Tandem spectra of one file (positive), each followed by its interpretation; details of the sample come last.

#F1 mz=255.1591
57.0704 : 8.9 [C4H9+ loss of C10H14O4]
59.0498 : 1.1
83.0858 : 1.9
95.0856 : 4.0 [C7H11+ loss of C7H12O4]
107.0856 : 2.3
109.1013 : 17.1 [C8H13+ loss of C6H10O4]
111.0805 : 2.9
123.0807 : 1.3
123.1168 : 2.6
125.0962 : 4.7 [C8H13O+ loss of C6H10O3]
135.0805 : 4.1 [C9H11O+ loss of C5H12O3]
135.1168 : 1.5
137.0963 : 5.8 [C9H13O+ loss of C5H10O3]
139.0755 : 11.8 [C8H11O2+ loss of C6H12O2]
149.1327 : 11.6 [C11H17+ loss of C3H6O4]
151.1119 : 1.8
151.1483 : 11.3 [C11H19+ loss of C3H4O4]
153.0914 : 2.9
167.1432 : 8.4 [C11H19O+ loss of C3H4O3]
175.1482 : 2.2
177.1275 : 1.4
191.1432 : 3.5
193.1590 : 3.6
195.1382 : 100.0 [C12H19O2+ loss of C2H4O2]
196.1416 : 5.4
199.0964 : 1.9
237.1489 : 1.9
255.1590 : 8.7 [C14H23O4+ (precursor)]
Annotation: Ion formula C14H23O4+; adduct and structure open. Estimated probability 0.99. RT 3.4 min.

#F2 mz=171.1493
55.0548 : 4.9 [C4H7+ loss of C5H12N2O]
56.0365 : 1.8
57.0704 : 12.6 [C4H9+ loss of C5H10N2O]
69.0704 : 4.2 [C5H9+ loss of C4H10N2O]
72.0447 : 52.6 [C3H6NO+ loss of C6H13N]
72.0812 : 3.2
83.0858 : 15.7 [C6H11+ loss of C3H8N2O]
88.9528 : 36.0
89.0711 : 94.3 [C3H9N2O+ loss of C6H10]
89.9400 : 8.1
91.0022 : 2.2
97.0078 : 2.3
100.1122 : 97.0 [C6H14N+ loss of C3H5NO]
106.9632 : 8.4
107.9506 : 11.7
113.1074 : 12.1 [C6H13N2+ loss of C3H6O]
124.9741 : 2.7
125.9613 : 18.2
128.1432 : 3.0
130.0607 : 15.2
130.9665 : 26.2
142.1466 : 43.2
147.9451 : 2.9
148.9772 : 78.4
162.8917 : 2.3
171.1493 : 100.0 [C9H19N2O+ (precursor)]
Annotation: Likely formula C9H18N2O ([M+H]+, ion C9H19N2O+). Estimated probability 0.90. RT 3.3 min.
Candidates for C9H18N2O [M+H]+, with the chance of each: 3-Cyclohexyl-1,1-dimethylurea, CN(C)C(=O)NC1CCCCC1 (0.33); 1-Cyclohexyl-3-ethylurea, CCNC(=O)NC1CCCCC1 (0.04); not listed (0.63)

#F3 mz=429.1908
53.9471 : 1.2
57.0342 : 1.6
57.0705 : 1.4
61.0289 : 1.2
69.0337 : 16.3 [C4H5O+]
80.9482 : 2.0
83.0494 : 5.4 [C5H7O+]
85.0287 : 3.1
102.0918 : 2.0
105.0701 : 2.8
107.0856 : 2.3
111.0445 : 6.7 [C6H7O2+]
119.0856 : 100.0 [C9H11+]
120.0893 : 1.9
123.1171 : 2.2
129.0552 : 3.4
133.0648 : 37.5 [C9H9O+]
135.0811 : 9.4 [C9H11O+]
147.0659 : 11.4 [C6H11O4+]
149.0612 : 3.0
195.1312 : 1.8
413.7225 : 1.6
Annotation: Ion formula C24H29O7+; adduct and structure open. Estimated probability 0.94. RT 3.4 min.

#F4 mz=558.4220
57.0341 : 5.5 [C3H5O+]
59.0496 : 100.0 [C3H7O+]
62.9613 : 3.8
80.9479 : 4.9
87.0439 : 6.1 [C4H7O2+]
117.0910 : 47.6 [C6H13O2+]
133.0857 : 4.9 [C6H13O3+]
175.1328 : 10.5 [C9H19O3+]
Annotation: PPG (9), CC(O)COC(C)COC(C)COC(C)COC(C)COC(C)COC(C)COC(C)COC(C)CO; C27H56O10, [M+NH4]+. No standard was run. Estimated probability 0.97. RT 3.5 min.
Candidates for C27H56O10 [M+NH4]+, with the chance of each: PPG (9), CC(O)COC(C)COC(C)COC(C)COC(C)COC(C)COC(C)COC(C)COC(C)CO (0.97); not listed (0.03)

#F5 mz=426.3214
57.0704 : 2.0
62.0604 : 4.7 [C2H8NO+]
69.0704 : 1.8
80.9480 : 1.6
81.0702 : 6.7 [C6H9+]
84.0807 : 2.1
102.0914 : 100.0 [C5H12NO+]
103.0945 : 1.3
123.1170 : 16.4 [C9H15+]
128.1071 : 4.9 [C7H14NO+]
302.9312 : 1.1
317.6816 : 1.4
426.3219 : 31.4 [C24H44NO5+ (precursor)]
Annotation: Tentative composition C24H44NO5+. Estimated probability 0.81. RT 3.5 min.

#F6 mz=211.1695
55.0548 : 23.0 [C4H7+ loss of C9H16O2]
57.0704 : 6.7 [C4H9+ loss of C9H14O2]
67.0547 : 33.6 [C5H7+ loss of C8H16O2]
69.0703 : 25.0 [C5H9+ loss of C8H14O2]
71.0495 : 9.7 [C4H7O+ loss of C9H16O]
80.9480 : 40.0
81.0702 : 54.0 [C6H9+ loss of C7H14O2]
83.0493 : 6.8 [C5H7O+ loss of C8H16O]
83.0858 : 40.1 [C6H11+ loss of C7H12O2]
88.9525 : 9.8
91.0544 : 7.7 [C7H7+ loss of C6H16O2]
93.0698 : 18.5 [C7H9+ loss of C6H14O2]
95.0857 : 100.0 [C7H11+ loss of C6H12O2]
97.0651 : 11.0 [C6H9O+ loss of C7H14O]
97.1013 : 21.2 [C7H13+ loss of C6H10O2]
105.0698 : 8.5 [C8H9+ loss of C5H14O2]
109.1014 : 63.9 [C8H13+ loss of C5H10O2]
119.0857 : 29.5
121.1009 : 7.7 [C9H13+ loss of C4H10O2]
133.1015 : 27.7 [C10H13+ loss of C3H10O2]
135.1172 : 8.0 [C10H15+ loss of C3H8O2]
137.0967 : 6.3 [C9H13O+ loss of C4H10O]
147.1166 : 7.6 [C11H15+ loss of C2H8O2]
151.1486 : 6.0 [C11H19+ loss of C2H4O2]
168.0775 : 10.4
175.1483 : 48.8 [C13H19+ loss of 2 H2O]
193.1590 : 29.9 [C13H21O+ loss of H2O]
211.1693 : 7.1 [C13H23O2+ (precursor)]
Annotation: Ion formula C13H23O2+; adduct and structure open. Estimated probability 1.00. RT 3.3 min.

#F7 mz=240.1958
55.0547 : 5.7 [C4H7+ loss of C10H19NO2]
57.0704 : 3.6
67.0546 : 25.5 [C5H7+ loss of C9H19NO2]
69.0703 : 9.1 [C5H9+ loss of C9H17NO2]
73.0288 : 8.3 [C3H5O2+ loss of C11H21N]
79.0546 : 7.9 [C6H7+ loss of C8H19NO2]
81.0701 : 61.2 [C6H9+ loss of C8H17NO2]
83.0858 : 13.7 [C6H11+ loss of C8H15NO2]
89.0598 : 14.7
93.0699 : 15.2 [C7H9+ loss of C7H17NO2]
95.0856 : 100.0 [C7H11+ loss of C7H15NO2]
97.1013 : 8.6 [C7H13+ loss of C7H13NO2]
105.0700 : 3.9
107.0857 : 16.4 [C8H11+ loss of C6H15NO2]
109.1012 : 29.1 [C8H13+ loss of C6H13NO2]
119.0859 : 7.6 [C9H11+ loss of C5H15NO2]
121.1010 : 29.4 [C9H13+ loss of C5H13NO2]
123.0807 : 3.7
131.0855 : 8.9 [C10H11+ loss of C4H15NO2]
133.0861 : 9.0
135.1167 : 13.4 [C10H15+ loss of C4H11NO2]
145.1015 : 8.3 [C11H13+ loss of C3H13NO2]
163.1480 : 6.2 [C12H19+ loss of C2H7NO2]
177.1635 : 12.4 [C13H21+ loss of CH5NO2]
187.1480 : 23.2 [C14H19+ loss of 2 H2O + NH3]
195.1227 : 5.5
223.1693 : 25.7 [C14H23O2+ loss of NH3]
240.1969 : 15.0 [C14H26NO2+ (precursor)]
Annotation: Ion formula C14H26NO2+; adduct and structure open. Estimated probability 0.99. RT 3.4 min.

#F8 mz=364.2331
54.0829 : 4.5
57.0703 : 6.9 [C4H9+]
69.0702 : 56.2 [C5H9+]
80.9480 : 12.6
83.0492 : 28.9 [C5H7O+]
97.0649 : 37.5 [C6H9O+]
101.0597 : 64.5 [C5H9O2+]
115.0754 : 100.0 [C6H11O2+]
119.0705 : 27.6 [C5H11O3+]
126.0533 : 5.9
149.0242 : 5.6 [C8H5O3+]
215.1277 : 8.9 [C11H19O4+ loss of C6H15NO3]
Annotation: Tentative composition C17H34NO7+. Estimated probability 0.51. RT 3.4 min.

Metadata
Source given for the study: environmental samples
Acquired on: Q Exactive
Study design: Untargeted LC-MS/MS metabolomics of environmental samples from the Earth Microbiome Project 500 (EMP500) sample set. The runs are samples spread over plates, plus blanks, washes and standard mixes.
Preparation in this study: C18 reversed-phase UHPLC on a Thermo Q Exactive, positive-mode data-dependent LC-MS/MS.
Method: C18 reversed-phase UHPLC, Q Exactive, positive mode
Dataset: EMP 500 Metabolomics
MassIVE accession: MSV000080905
